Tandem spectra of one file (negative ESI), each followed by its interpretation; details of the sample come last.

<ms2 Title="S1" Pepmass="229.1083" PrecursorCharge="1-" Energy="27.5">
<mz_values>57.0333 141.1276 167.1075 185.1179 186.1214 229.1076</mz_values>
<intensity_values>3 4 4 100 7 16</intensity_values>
<annotation>"" "" "" "C10H17O3- (loss of CO2)" "" "C11H17O5- (precursor)"</annotation>
</ms2>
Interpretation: Ion C11H17O5-, likely [M-H]- of C11H18O5; structure open.

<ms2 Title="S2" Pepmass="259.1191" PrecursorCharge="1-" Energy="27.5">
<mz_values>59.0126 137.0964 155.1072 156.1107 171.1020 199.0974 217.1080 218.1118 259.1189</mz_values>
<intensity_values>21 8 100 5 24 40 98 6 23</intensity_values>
<annotation>"" "C9H13O-" "C9H15O2-" "" "C9H15O3- (loss of C3H4O3)" "C10H15O4- (loss of C2H4O2)" "C10H17O5- (loss of C2H2O)" "" "C12H19O6- (precursor)"</annotation>
</ms2>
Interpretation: Ion formula C12H19O6-; adduct and structure open.

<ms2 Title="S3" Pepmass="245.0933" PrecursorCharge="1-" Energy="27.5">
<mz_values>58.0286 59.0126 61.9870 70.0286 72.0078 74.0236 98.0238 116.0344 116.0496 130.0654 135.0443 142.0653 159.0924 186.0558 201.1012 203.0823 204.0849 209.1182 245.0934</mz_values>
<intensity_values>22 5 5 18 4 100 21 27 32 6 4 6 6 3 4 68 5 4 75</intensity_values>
<annotation>"" "" "" "" "" "" "" "C4H6NO3- (*C(NC(C)=O)C(=O)O)" "C8H6N- (*c1c[nH]c2ccccc12)" "C9H8N- (*Cc1c[nH]c2ccccc12)" "" "" "C10H11N2- (loss of C3H2O3)" "C11H8NO2- (*C(Cc1c[nH]c2ccccc12)C(=O)O)" "" "C11H11N2O2- (loss of C2H2O)" "" "" "C13H13N2O3- (precursor)"</annotation>
</ms2>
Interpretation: [M-H]-, C13H14N2O3, CC(=O)NC(Cc1c[nH]c2ccccc12)C(=O)O, N-Acetyltryptophan [level 2]. (Organic acids and derivatives / Carboxylic acids and derivatives).

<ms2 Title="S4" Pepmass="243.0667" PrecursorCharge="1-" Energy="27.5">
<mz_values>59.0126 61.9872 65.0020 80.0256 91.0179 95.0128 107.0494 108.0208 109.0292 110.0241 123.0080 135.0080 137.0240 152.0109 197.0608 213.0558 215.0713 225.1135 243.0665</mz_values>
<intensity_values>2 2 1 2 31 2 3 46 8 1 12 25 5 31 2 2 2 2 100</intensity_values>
<annotation>"" "" "" "" "" "" "C7H7O-" "C6H4O2-•" "C6H5O2-" "" "" "" "C7H5O3-" "C7H4O4-•" "C13H9O2- (loss of CH2O2)" "C13H9O3- (loss of CH2O)" "" "" "C14H11O4- (precursor)"</annotation>
</ms2>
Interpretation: Ion C14H11O4-, likely [M-H]- of C14H12O4; structure open. Class: Benzene and substituted derivatives.

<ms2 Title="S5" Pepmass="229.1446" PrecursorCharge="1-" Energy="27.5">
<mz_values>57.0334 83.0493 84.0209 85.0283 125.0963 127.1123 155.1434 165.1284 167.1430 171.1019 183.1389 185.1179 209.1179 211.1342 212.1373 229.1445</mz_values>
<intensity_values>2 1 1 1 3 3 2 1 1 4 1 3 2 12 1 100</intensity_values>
<annotation>"" "" "" "" "C8H13O-" "C8H15O-" "C10H19O- (loss of C2H2O3)" "C11H17O- (loss of CH2O2 + H2O)" "" "C9H15O3- (loss of C3H6O)" "C11H19O2- (loss of CH2O2)" "C10H17O3- (loss of C2H4O)" "" "C12H19O3- (loss of H2O)" "" "C12H21O4- (precursor)"</annotation>
</ms2>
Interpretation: Ion formula C12H21O4-; adduct and structure open.

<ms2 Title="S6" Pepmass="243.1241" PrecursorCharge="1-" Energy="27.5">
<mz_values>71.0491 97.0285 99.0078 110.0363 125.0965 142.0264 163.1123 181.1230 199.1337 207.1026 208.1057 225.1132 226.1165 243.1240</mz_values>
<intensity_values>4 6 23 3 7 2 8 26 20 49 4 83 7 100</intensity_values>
<annotation>"" "" "" "" "C8H13O-" "" "C11H15O- (loss of CH4O4)" "C11H17O2- (loss of CH2O3)" "C11H19O3- (loss of CO2)" "C12H15O3- (loss of 2 H2O)" "" "C12H17O4- (loss of H2O)" "" "C12H19O5- (precursor)"</annotation>
</ms2>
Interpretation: [M-H]-, C12H20O5, O=C(O)CCCCCCCC(=O)CCC(=O)O, 4-Oxododecanedioic acid [level 2]. Belongs to Keto acids and derivatives.

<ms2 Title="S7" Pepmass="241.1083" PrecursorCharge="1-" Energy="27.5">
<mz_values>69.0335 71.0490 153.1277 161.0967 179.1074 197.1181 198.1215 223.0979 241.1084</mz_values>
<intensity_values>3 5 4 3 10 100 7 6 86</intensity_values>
<annotation>"" "" "" "" "C11H15O2- (loss of CH2O3)" "C11H17O3- (loss of CO2)" "" "C12H15O4- (loss of H2O)" "C12H17O5- (precursor)"</annotation>
</ms2>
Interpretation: Ion C12H17O5-, likely [M-H]- of C12H18O5; structure open.

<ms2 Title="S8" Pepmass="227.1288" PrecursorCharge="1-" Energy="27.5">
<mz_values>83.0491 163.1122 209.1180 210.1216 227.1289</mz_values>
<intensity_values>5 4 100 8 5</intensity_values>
<annotation>"" "C11H15O- (loss of CH2O2 + H2O)" "C12H17O3- (loss of H2O)" "" "C12H19O4- (precursor)"</annotation>
</ms2>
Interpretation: Ion formula C12H19O4-; adduct and structure open.

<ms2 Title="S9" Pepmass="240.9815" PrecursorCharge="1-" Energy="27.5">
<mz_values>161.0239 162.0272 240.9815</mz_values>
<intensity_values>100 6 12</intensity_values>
<annotation>"C9H5O3- (loss of SO3)" "" "C9H5O6S- (precursor)"</annotation>
</ms2>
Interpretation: Ion C9H5O6S-, likely [M-H]- of C9H6O6S; structure open.
Structure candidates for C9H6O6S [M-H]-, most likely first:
  0.22 Umbelliferone sulfate, O=c1ccc2ccc(OS(=O)(=O)O)cc2o1
  0.07 6-hydroxy-2-oxochromene-5-sulfonic acid, O=c1ccc2c(S(=O)(=O)O)c(O)ccc2o1
  0.71 none of these

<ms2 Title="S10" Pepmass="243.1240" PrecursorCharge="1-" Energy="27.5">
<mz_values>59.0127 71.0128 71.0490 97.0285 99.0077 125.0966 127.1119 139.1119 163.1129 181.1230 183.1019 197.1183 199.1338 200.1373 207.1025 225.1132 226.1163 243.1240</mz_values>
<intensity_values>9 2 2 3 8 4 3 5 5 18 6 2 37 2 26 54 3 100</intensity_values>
<annotation>"" "" "" "" "" "C8H13O-" "" "" "C11H15O- (loss of CH4O4)" "C11H17O2- (loss of CH2O3)" "C10H15O3- (loss of C2H4O2)" "C11H17O3- (loss of CH2O2)" "C11H19O3- (loss of CO2)" "" "C12H15O3- (loss of 2 H2O)" "C12H17O4- (loss of H2O)" "" "C12H19O5- (precursor)"</annotation>
</ms2>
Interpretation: Level 2: 4-Oxododecanedioic acid | C12H20O5 | [M-H]- | O=C(O)CCCCCCCC(=O)CCC(=O)O Lipid shorthand: FA 12:2;O3. (Organic acids and derivatives / Keto acids and derivatives).

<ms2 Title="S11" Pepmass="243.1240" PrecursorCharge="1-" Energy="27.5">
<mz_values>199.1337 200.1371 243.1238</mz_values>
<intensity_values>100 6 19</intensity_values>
<annotation>"C11H19O3- (loss of CO2)" "" "C12H19O5- (precursor)"</annotation>
</ms2>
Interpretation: Ion formula C12H19O5-; adduct and structure open.

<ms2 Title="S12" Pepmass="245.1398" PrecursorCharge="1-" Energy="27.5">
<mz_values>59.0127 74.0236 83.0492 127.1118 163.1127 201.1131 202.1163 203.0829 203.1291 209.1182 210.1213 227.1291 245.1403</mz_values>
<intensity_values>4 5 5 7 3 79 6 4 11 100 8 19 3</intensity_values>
<annotation>"" "" "" "" "" "C10H17O4- (loss of C2H4O)" "" "" "C10H19O4- (loss of C2H2O)" "C12H17O3- (loss of 2 H2O)" "" "C12H19O4- (loss of H2O)" "C12H21O5- (precursor)"</annotation>
</ms2>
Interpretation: Ion C12H21O5-, likely [M-H]- of C12H22O5; structure open.

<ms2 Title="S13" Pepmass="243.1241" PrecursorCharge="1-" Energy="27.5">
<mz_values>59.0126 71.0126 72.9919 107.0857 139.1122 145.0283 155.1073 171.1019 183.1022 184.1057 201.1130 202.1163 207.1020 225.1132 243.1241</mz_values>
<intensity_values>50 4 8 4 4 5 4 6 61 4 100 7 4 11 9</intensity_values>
<annotation>"" "" "" "" "" "" "" "C9H15O3- (loss of C3H4O2)" "C10H15O3- (loss of C2H4O2)" "" "C10H17O4- (loss of C2H2O)" "" "" "C12H17O4- (loss of H2O)" "C12H19O5- (precursor)"</annotation>
</ms2>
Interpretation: Ion formula C12H19O5-; adduct and structure open.

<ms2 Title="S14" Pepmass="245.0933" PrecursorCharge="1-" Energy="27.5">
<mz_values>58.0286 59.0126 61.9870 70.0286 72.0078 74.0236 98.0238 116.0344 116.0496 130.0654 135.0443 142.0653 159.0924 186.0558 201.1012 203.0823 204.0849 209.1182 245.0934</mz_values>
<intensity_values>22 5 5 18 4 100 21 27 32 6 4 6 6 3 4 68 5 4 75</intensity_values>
<annotation>"" "" "" "" "" "" "" "C4H6NO3- (*C(NC(C)=O)C(=O)O)" "C8H6N- (*c1c[nH]c2ccccc12)" "C9H8N- (*Cc1c[nH]c2ccccc12)" "" "" "C10H11N2- (loss of C3H2O3)" "C11H8NO2- (*C(Cc1c[nH]c2ccccc12)C(=O)O)" "" "C11H11N2O2- (loss of C2H2O)" "" "" "C13H13N2O3- (precursor)"</annotation>
</ms2>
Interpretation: N-Acetyltryptophan, C13H14N2O3, [M-H]-, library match (level 2). SMILES CC(=O)NC(Cc1c[nH]c2ccccc12)C(=O)O. Belongs to Organic acids and derivatives > Carboxylic acids and derivatives.

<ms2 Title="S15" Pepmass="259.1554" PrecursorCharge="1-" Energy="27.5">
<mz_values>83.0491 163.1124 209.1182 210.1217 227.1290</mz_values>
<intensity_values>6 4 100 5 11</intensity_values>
<annotation>"" "C11H15O- (loss of C2H8O4)" "C12H17O3- (loss of CH6O2)" "" "C12H19O4- (loss of CH4O)"</annotation>
</ms2>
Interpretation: Ion C13H23O5-, likely [M-H]- of C13H24O5; structure open.

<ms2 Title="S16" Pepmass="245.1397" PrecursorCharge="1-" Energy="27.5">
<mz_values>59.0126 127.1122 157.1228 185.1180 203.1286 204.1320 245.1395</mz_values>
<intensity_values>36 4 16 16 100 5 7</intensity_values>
<annotation>"" "" "C9H17O2- (loss of C3H4O3)" "C10H17O3- (loss of C2H4O2)" "C10H19O4- (loss of C2H2O)" "" "C12H21O5- (precursor)"</annotation>
</ms2>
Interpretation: Ion formula C12H21O5-; adduct and structure open.

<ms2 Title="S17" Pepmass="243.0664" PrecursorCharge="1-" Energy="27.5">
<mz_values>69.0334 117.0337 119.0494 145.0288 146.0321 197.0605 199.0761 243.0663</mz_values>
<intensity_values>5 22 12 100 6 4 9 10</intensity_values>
<annotation>"" "C8H5O-" "C8H7O-" "C9H5O2- (loss of C5H6O2)" "" "" "C13H11O2- (loss of CO2)" "C14H11O4- (precursor)"</annotation>
</ms2>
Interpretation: Ion C14H11O4-, likely [M-H]- of C14H12O4; structure open.

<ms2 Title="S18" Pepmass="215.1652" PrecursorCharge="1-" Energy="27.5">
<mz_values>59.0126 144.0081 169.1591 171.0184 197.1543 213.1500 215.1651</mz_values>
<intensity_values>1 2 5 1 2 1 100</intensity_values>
<annotation>"" "" "C11H21O- (loss of CH2O2)" "" "C12H21O2- (loss of H2O)" "" "C12H23O3- (precursor)"</annotation>
</ms2>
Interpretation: Ion formula C12H23O3-; adduct and structure open.
